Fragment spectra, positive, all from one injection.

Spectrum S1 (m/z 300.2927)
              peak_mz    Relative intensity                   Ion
              85.1036                  0.03              C6H13+
             111.1161                  0.04 C8H15+ loss of C10H23NO2
             141.1278                  0.09 C9H17O+ loss of C9H21NO
             245.2292                  0.05
             263.2346                  0.05
             281.2456                  0.04
             282.2808                  0.04 C18H36NO+ loss of H2O
             283.2657                  0.07 C18H35O2+ loss of NH3
             284.2711                  0.03
             300.2932                  1.00 C18H38NO2+ (precursor)
Assignment: Ion formula C18H38NO2+; adduct and structure open. Elutes at 536 s.
Chance of each structure for C18H37NO2 [M+H]+: 10% Palmitoylethanolamide, CCCCCCCCCCCCCCCC(=O)NCCO; 90% other

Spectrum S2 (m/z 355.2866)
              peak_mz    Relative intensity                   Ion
              81.0691                  0.17               C6H9+
              95.0858                  0.27              C7H11+
             109.1029                  0.22              C8H13+
             123.1188                  0.17              C9H15+
             245.2281                  0.69 C18H29+ loss of C3H10O4
             263.2390                  1.00 C18H31O+ loss of C3H8O3
             264.2430                  0.21
             337.2760                  0.57 C21H37O3+ loss of H2O
             338.2769                  0.13
             355.2873                  0.26 C21H39O4+ (precursor)
Assignment: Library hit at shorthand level: MG 18:2 | C21H38O4 | [M+H]+. The chain is known only by its carbons and double bonds. Elutes at 541 s.

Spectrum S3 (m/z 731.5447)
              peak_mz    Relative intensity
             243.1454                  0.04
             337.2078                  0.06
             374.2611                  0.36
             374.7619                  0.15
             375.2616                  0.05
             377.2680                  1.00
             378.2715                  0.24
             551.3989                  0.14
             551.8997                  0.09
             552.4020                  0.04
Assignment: Ion formula C42H76NaO8+; adduct and structure open. Elutes at 542 s.

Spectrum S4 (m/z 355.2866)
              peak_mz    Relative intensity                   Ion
              81.0691                  0.26               C6H9+
              83.0850                  0.17              C6H11+
              95.0861                  0.28              C7H11+
             109.1006                  0.28              C8H13+
             121.1018                  0.30              C9H13+
             245.2291                  0.56 C18H29+ loss of C3H10O4
             246.2320                  0.14
             263.2397                  1.00 C18H31O+ loss of C3H8O3
             264.2434                  0.21
             337.2775                  0.42
Assignment: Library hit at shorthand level: MG 18:2 | C21H38O4 | [M+H]+. Elutes at 543 s.

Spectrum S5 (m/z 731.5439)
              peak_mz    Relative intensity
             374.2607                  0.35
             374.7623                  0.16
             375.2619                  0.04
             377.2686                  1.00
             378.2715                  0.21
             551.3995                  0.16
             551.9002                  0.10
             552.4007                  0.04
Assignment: Ion formula C42H76NaO8+; adduct and structure open. Elutes at 543 s.

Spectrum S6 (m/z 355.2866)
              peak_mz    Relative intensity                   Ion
              81.0697                  0.11               C6H9+
              95.0874                  0.12              C7H11+
             123.1186                  0.13              C9H15+
             179.1812                  0.11 C13H23+ loss of C8H16O4
             245.2287                  0.32 C18H29+ loss of C3H10O4
             263.2386                  1.00 C18H31O+ loss of C3H8O3
             264.2423                  0.15
             337.2754                  0.47 C21H37O3+ loss of H2O
             338.2829                  0.09
             355.2837                  0.14 C21H39O4+ (precursor)
Assignment: Lipid MG 18:2 (C21H38O4, [M+H]+), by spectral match. The chain is known only by its carbons and double bonds. Elutes at 544 s.

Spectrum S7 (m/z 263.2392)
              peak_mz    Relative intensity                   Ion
              95.0872                  0.28 C7H11+ loss of C11H20O
             121.1046                  0.07
             133.1028                  0.11 C10H13+ loss of C8H18O
             137.1343                  0.07 C10H17+ loss of C8H14O
             161.1330                  0.11 C12H17+ loss of C6H14O
             197.1248                  0.10
             230.1093                  0.06
             243.1498                  0.13
             245.2340                  0.07
             263.2398                  1.00 C18H31O+ (precursor)
Assignment: Ion formula C18H31O+; adduct and structure open. Elutes at 548 s.

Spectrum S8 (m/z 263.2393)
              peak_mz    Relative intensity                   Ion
              81.0693                  0.06 C6H9+ loss of C12H22O
              95.0852                  0.10 C7H11+ loss of C11H20O
             109.1020                  0.06 C8H13+ loss of C10H18O
             121.1021                  0.05 C9H13+ loss of C9H18O
             123.1166                  0.07 C9H15+ loss of C9H16O
             133.1022                  0.06 C10H13+ loss of C8H18O
             147.1187                  0.04 C11H15+ loss of C7H16O
             165.1644                  0.05 C12H21+ loss of C6H10O
             245.2294                  0.12 C18H29+ loss of H2O
             263.2400                  1.00 C18H31O+ (precursor)
Assignment: Ion formula C18H31O+; adduct and structure open. Likely class: Fatty Acyls. Elutes at 550 s.

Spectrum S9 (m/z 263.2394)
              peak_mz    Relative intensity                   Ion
              81.0688                  0.13 C6H9+ loss of C12H22O
             109.1012                  0.09 C8H13+ loss of C10H18O
             123.1189                  0.08 C9H15+ loss of C9H16O
             133.1031                  0.08 C10H13+ loss of C8H18O
             137.1327                  0.06 C10H17+ loss of C8H14O
             151.1508                  0.08 C11H19+ loss of C7H12O
             175.1524                  0.07
             179.1811                  0.06 C13H23+ loss of C5H8O
             245.2276                  0.22 C18H29+ loss of H2O
             263.2400                  1.00 C18H31O+ (precursor)
Assignment: Ion formula C18H31O+; adduct and structure open. Likely class: Fatty Acyls. Elutes at 551 s.

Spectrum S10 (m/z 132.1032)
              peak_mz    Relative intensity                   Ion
              86.0967                  0.75 C5H12N+ loss of CH2O2
              87.1002                  0.13
             132.1024                  1.00 C6H14NO2+ (precursor)
Assignment: Likely formula C6H13NO2 ([M+H]+, ion C6H14NO2+). Likely class: Carboxylic acids and derivatives. Elutes at 551 s.
Chance of each structure for C6H13NO2 [M+H]+: 25% Leucine, CC(C)CC(N)C(=O)O; 8% Isoleucine, CCC(C)C(N)C(=O)O; 67% other

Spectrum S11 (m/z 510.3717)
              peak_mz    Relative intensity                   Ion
             135.1177                  0.04             C10H15+
             142.0275                  1.00           C2H9NO4P+
             147.1184                  0.09             C11H15+
             161.1346                  0.05             C12H17+
             369.3544                  0.39 C27H45+ loss of C2H8NO4P
             370.3581                  0.10
             374.2624                  0.05
             510.3714                  0.06 C29H53NO4P+ (precursor)
Assignment: [M+H]+ of C29H52NO4P; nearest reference CC(C)CCCC(C)C1CCC2C3CC=C4CC(OP(=O)(O)OCCN)CCC4(C)C3CCC12C, or a close isomer. Elutes at 555 s.

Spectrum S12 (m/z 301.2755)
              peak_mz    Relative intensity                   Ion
              97.0676                  0.12
              97.1008                  0.16              C7H13+
             149.1373                  0.13
             219.2115                  0.35 C16H27+ loss of C2H10O3
             237.2248                  0.60 C16H29O+ loss of C2H8O2
             268.2330                  0.15
             282.2833                  0.20
             283.2659                  1.00 C18H35O2+ loss of H2O
             284.2701                  0.26
             299.3510                  0.22
Assignment: Ion formula C18H37O3+; adduct and structure open. Elutes at 561 s.
Chance of each structure for C18H36O3 [M+H]+: 25% 2-hydroxyoctadecanoate, CCCCCCCCCCCCCCCCC(O)C(=O)O; 8% ethyl 11-hydroxyhexadecanoate, CCCCCC(O)CCCCCCCCCC(=O)OCC; 67% other

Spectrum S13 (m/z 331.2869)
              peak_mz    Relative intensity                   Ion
              85.1006                  0.14              C6H13+
              95.0852                  0.21              C7H11+
             109.1021                  0.09              C8H13+
             239.2375                  0.57 C16H31O+ loss of C3H8O3
             240.2398                  0.20
             257.2498                  0.08 C16H33O2+ loss of C3H6O2
             258.2563                  0.09
             313.2409                  0.08
             313.2758                  1.00 C19H37O3+ loss of H2O
             314.2886                  0.19
Assignment: Tentative: MG 16:0 (C19H38O4, [M+H]+). Alternative with the same formula: Ceratodictyol. Elutes at 569 s.

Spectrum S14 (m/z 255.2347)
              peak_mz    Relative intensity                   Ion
              95.0850                  0.28 C7H11+ loss of C9H20O2
              97.0663                  0.26 C6H9O+ loss of C10H22O
              97.1017                  0.21 C7H13+ loss of C9H18O2
             121.1030                  0.28 C9H13+ loss of C7H18O2
             135.1175                  0.33 C10H15+ loss of C6H16O2
             139.1152                  0.20
             219.2130                  0.36 C16H27+ loss of 2 H2O
             220.2107                  0.19
             237.2250                  1.00 C16H29O+ loss of H2O
             255.2367                  0.42 C16H31O2+ (precursor)
Assignment: Ion formula C16H31O2+; adduct and structure open. Elutes at 571 s.

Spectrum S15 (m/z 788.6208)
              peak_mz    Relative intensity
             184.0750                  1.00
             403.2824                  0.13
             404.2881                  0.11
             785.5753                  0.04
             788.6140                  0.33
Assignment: Lipid: PC 36:1 (C44H86NO8P, [M+H]+). Elutes at 572 s.

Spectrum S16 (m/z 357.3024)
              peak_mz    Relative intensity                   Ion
             121.1024                  0.22              C9H13+
             135.1182                  0.23             C10H15+
             149.1326                  0.12             C11H17+
             247.2431                  0.35 C18H31+ loss of C3H10O4
             265.2547                  1.00 C18H33O+ loss of C3H8O3
             266.2562                  0.21
             283.2685                  0.13 C18H35O2+ loss of C3H6O2
             339.2922                  0.64 C21H39O3+ loss of H2O
             340.2951                  0.15
             357.3002                  0.21 C21H41O4+ (precursor)
Assignment: C21H40O4, [M+H]+: MG 18:1 or an isomer (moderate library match). Double-bond position and branching are not determined. Elutes at 582 s.

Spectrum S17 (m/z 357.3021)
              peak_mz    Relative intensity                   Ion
             121.1023                  0.12              C9H13+
             135.1184                  0.12             C10H15+
             149.1336                  0.09             C11H17+
             247.2422                  0.27 C18H31+ loss of C3H10O4
             265.2548                  1.00 C18H33O+ loss of C3H8O3
             266.2568                  0.16
             283.2625                  0.09 C18H35O2+ loss of C3H6O2
             339.2910                  0.53 C21H39O3+ loss of H2O
             340.2936                  0.19
             357.3006                  0.22 C21H41O4+ (precursor)
Assignment: [M+H]+ of C21H40O4. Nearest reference: MG 18:1; the fit is partial. The chain is known only by its carbons and double bonds. Compound class: monoacylglycerol. Elutes at 585 s.

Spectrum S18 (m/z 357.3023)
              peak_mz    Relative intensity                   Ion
             109.1016                  0.08              C8H13+
             121.1013                  0.12              C9H13+
             149.1349                  0.08             C11H17+
             247.2434                  0.34 C18H31+ loss of C3H10O4
             265.2560                  1.00 C18H33O+ loss of C3H8O3
             266.2578                  0.23
             283.2680                  0.13
             339.2922                  0.71 C21H39O3+ loss of H2O
             340.2946                  0.16
             357.3030                  0.23 C21H41O4+ (precursor)
Assignment: [M+H]+ of MG 18:1, C21H40O4; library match, given at the level the spectrum supports. Compound class: monoacylglycerol. Elutes at 585 s.

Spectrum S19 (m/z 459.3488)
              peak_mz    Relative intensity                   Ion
             165.0934                  0.70           C10H13O2+
             177.0918                  0.10           C11H13O2+
             191.1104                  0.07
             205.1234                  0.10           C13H17O2+
             217.1242                  0.07           C14H17O2+
             413.3480                  0.13 C28H45O2+ loss of CH2O2
             441.3357                  0.33 C29H45O3+ loss of H2O
             456.4073                  0.09
             457.3508                  0.13
             459.3467                  1.00 C29H47O4+ (precursor)
Assignment: Ion formula probably C29H47O4+. Elutes at 589 s.

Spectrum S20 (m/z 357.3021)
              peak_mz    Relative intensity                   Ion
              95.0860                  0.12              C7H11+
             121.1024                  0.14              C9H13+
             135.1178                  0.20             C10H15+
             247.2444                  0.35 C18H31+ loss of C3H10O4
             265.2550                  1.00 C18H33O+ loss of C3H8O3
             266.2580                  0.22
             283.2652                  0.13 C18H35O2+ loss of C3H6O2
             339.2918                  0.58 C21H39O3+ loss of H2O
             340.2953                  0.14
             357.3032                  0.22 C21H41O4+ (precursor)
Assignment: MG 18:1, C21H40O4, [M+H]+ (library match). Double-bond position and branching are not determined. Elutes at 590 s.

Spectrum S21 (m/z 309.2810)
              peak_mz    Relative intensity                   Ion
              81.0693                  0.22               C6H9+
              83.0862                  0.15              C6H11+
              95.0855                  0.20              C7H11+
              97.1012                  0.23              C7H13+
             123.1178                  0.16 C9H15+ loss of C11H22O2
             133.1024                  0.21 C10H13+ loss of C10H24O2
             245.2294                  0.59 C18H29+ loss of C2H8O2
             246.2345                  0.20
             263.2398                  1.00 C18H31O+ loss of C2H6O
             309.2851                  0.52
Assignment: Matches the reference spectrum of FA 18:2 ethyl ester: C20H36O2, ion [M+H]+. Double-bond position and branching are not determined. Elutes at 590 s.

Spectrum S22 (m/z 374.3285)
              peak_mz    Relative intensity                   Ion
              83.0861                  0.12              C6H11+
             121.1024                  0.19              C9H13+
             135.1184                  0.19             C10H15+
             247.2442                  0.25 C18H31+ loss of C3H13NO4
             265.2544                  1.00 C18H33O+ loss of C3H11NO3
             266.2588                  0.26
             339.2224                  0.24
             339.2924                  0.62 C21H39O3+ loss of H2O + NH3
             357.3033                  0.69 C21H41O4+ loss of NH3
             358.3053                  0.16
Assignment: [M+NH4]+ of MG 18:1, C21H40O4. Elutes at 590 s.

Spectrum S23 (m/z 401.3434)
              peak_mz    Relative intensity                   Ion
              95.0859                  0.04              C7H11+
              97.0650                  0.15              C6H9O+
             109.0655                  0.14              C7H9O+
             123.0814                  0.04             C8H11O+
             161.1373                  0.02
             271.2052                  0.03 C19H27O+ loss of C8H18O
             299.2386                  0.03 C21H31O+ loss of C6H14O
             365.3201                  0.03 C27H41+ loss of 2 H2O
             383.3337                  0.08 C27H43O+ loss of H2O
             401.3427                  1.00 C27H45O2+ (precursor)
Assignment: Likely formula C27H44O2 ([M+H]+, ion C27H45O2+). Likely class: Steroids and steroid derivatives. Elutes at 590 s.
Chance of each structure for C27H44O2 [M+H]+: 28% CC(C)CC(O)CC(C)C1CCC2C3CCC4=CC(=O)CCC4(C)C3CCC12C; 9% 3-oxocholest-4-en-26-ol, CC(CO)CCCC(C)C1CCC2C3CCC4=CC(=O)CCC4(C)C3CCC12C; 3% CC(C)CCCC(C)C1(O)CCC2C3CCC4=CC(=O)CCC4(C)C3CCC21C; 3% CC(C)C(O)CCC(C)C1CCC2C3CCC4=CC(=O)CCC4(C)C3CCC12C (in silico); 57% other

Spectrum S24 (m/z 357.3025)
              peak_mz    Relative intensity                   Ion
              95.0856                  0.08              C7H11+
             121.1020                  0.12              C9H13+
             135.1183                  0.12             C10H15+
             247.2448                  0.31 C18H31+ loss of C3H10O4
             265.2553                  1.00 C18H33O+ loss of C3H8O3
             266.2586                  0.18
             283.2658                  0.12 C18H35O2+ loss of C3H6O2
             339.2914                  0.57 C21H39O3+ loss of H2O
             340.2954                  0.13
             357.3019                  0.25 C21H41O4+ (precursor)
Assignment: Lipid MG 18:1 (C21H40O4, [M+H]+), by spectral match. Compound class: monoacylglycerol. May be an in-source fragment of S22. Elutes at 591 s.

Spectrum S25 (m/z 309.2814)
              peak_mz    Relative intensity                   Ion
              81.0707                  0.30               C6H9+
              83.0851                  0.37              C6H11+
              95.0851                  0.22              C7H11+
             121.1011                  0.39 C9H13+ loss of C11H24O2
             149.1348                  0.23 C11H17+ loss of C9H20O2
             161.1337                  0.28 C12H17+ loss of C8H20O2
             245.2278                  1.00 C18H29+ loss of C2H8O2
             263.2388                  0.90 C18H31O+ loss of C2H6O
             264.2435                  0.32
             309.2797                  0.88 C20H37O2+ (precursor)
Assignment: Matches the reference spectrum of FA 18:2 ethyl ester: C20H36O2, ion [M+H]+. The chain is known only by its carbons and double bonds. (fatty acid ester). Elutes at 591 s.

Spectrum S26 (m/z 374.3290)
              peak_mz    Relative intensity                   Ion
              95.0851                  0.14              C7H11+
             121.1018                  0.16              C9H13+
             135.1183                  0.12             C10H15+
             247.2455                  0.31 C18H31+ loss of C3H13NO4
             265.2542                  1.00 C18H33O+ loss of C3H11NO3
             266.2588                  0.18
             339.2216                  0.25
             339.2912                  0.73 C21H39O3+ loss of H2O + NH3
             357.3022                  0.72 C21H41O4+ loss of NH3
             358.3045                  0.17
Assignment: [M+NH4]+ of MG 18:1, C21H40O4. Elutes at 591 s.

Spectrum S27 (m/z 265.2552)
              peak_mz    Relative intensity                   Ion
              81.0675                  0.05
              83.0858                  0.08 C6H11+ loss of C12H22O
             109.1005                  0.04 C8H13+ loss of C10H20O
             121.1026                  0.09 C9H13+ loss of C9H20O
             123.1207                  0.04
             135.1172                  0.06 C10H15+ loss of C8H18O
             149.1331                  0.06 C11H17+ loss of C7H16O
             247.2433                  0.16 C18H31+ loss of H2O
             248.2461                  0.05
             265.2550                  1.00 C18H33O+ (precursor)
Assignment: Ion formula C18H33O+; adduct and structure open. Likely class: Fatty Acyls. May be an in-source fragment. Elutes at 591 s.

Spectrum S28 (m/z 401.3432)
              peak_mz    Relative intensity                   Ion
              97.0643                  0.14              C6H9O+
             109.0661                  0.20              C7H9O+
             123.0818                  0.04             C8H11O+
             123.1189                  0.03              C9H15+
             175.1504                  0.03             C13H19+
             271.2072                  0.03 C19H27O+ loss of C8H18O
             299.2437                  0.05
             365.3213                  0.05 C27H41+ loss of 2 H2O
             383.3337                  0.14 C27H43O+ loss of H2O
             401.3430                  1.00 C27H45O2+ (precursor)
Assignment: Likely formula C27H44O2 ([M+H]+, ion C27H45O2+). Likely class: Steroids and steroid derivatives. Elutes at 592 s.
Chance of each structure for C27H44O2 [M+H]+: 29% CC(C)CC(O)CC(C)C1CCC2C3CCC4=CC(=O)CCC4(C)C3CCC12C; 12% 3-oxocholest-4-en-26-ol, CC(CO)CCCC(C)C1CCC2C3CCC4=CC(=O)CCC4(C)C3CCC12C; 4% 25-Hydroxycholest-4-en-3-one, CC(CCCC(C)(C)O)C1CCC2C3CCC4=CC(=O)CCC4(C)C3CCC12C; 3% CC(C)C(O)CCC(C)C1CCC2C3CCC4=CC(=O)CCC4(C)C3CCC12C (in silico); 52% other

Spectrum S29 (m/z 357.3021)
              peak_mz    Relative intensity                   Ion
              95.0858                  0.07              C7H11+
             121.1019                  0.11              C9H13+
             135.1184                  0.11             C10H15+
             247.2443                  0.28 C18H31+ loss of C3H10O4
             265.2547                  1.00 C18H33O+ loss of C3H8O3
             266.2583                  0.19
             283.2651                  0.12 C18H35O2+ loss of C3H6O2
             339.2914                  0.56 C21H39O3+ loss of H2O
             340.2945                  0.10
             357.3020                  0.26 C21H41O4+ (precursor)
Assignment: C21H40O4, seen as [M+H]+: MG 18:1. The chain is known only by its carbons and double bonds. May be an in-source fragment of S26. Elutes at 592 s.

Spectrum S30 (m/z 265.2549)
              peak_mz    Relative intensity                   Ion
              81.0685                  0.05
              95.0882                  0.03
              97.1009                  0.03 C7H13+ loss of C11H20O
             111.0819                  0.03 C7H11O+ loss of C11H22
             121.1020                  0.06 C9H13+ loss of C9H20O
             135.1158                  0.06
             149.1344                  0.06 C11H17+ loss of C7H16O
             165.1669                  0.03 C12H21+ loss of C6H12O
             247.2445                  0.13 C18H31+ loss of H2O
             265.2557                  1.00 C18H33O+ (precursor)
Assignment: Ion formula C18H33O+; adduct and structure open. May be an in-source fragment. Elutes at 592 s.

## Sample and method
Source: Mus musculus
MS platform: maXis
Preparation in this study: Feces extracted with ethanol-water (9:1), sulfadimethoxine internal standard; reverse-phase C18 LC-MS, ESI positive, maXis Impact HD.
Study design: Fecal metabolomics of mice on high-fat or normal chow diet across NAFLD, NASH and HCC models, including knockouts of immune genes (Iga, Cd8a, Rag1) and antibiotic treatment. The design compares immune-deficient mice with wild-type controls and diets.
Strain: C57Bl/6
Time: 11 months
Method: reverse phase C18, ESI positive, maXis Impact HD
Treatment: high-fat diet
Genotype: Cd8a knockout
Extract: ethanol-water (9:1)
Material: feces
Antibiotics: none
Health: NASH, HCC, CD8KO
Data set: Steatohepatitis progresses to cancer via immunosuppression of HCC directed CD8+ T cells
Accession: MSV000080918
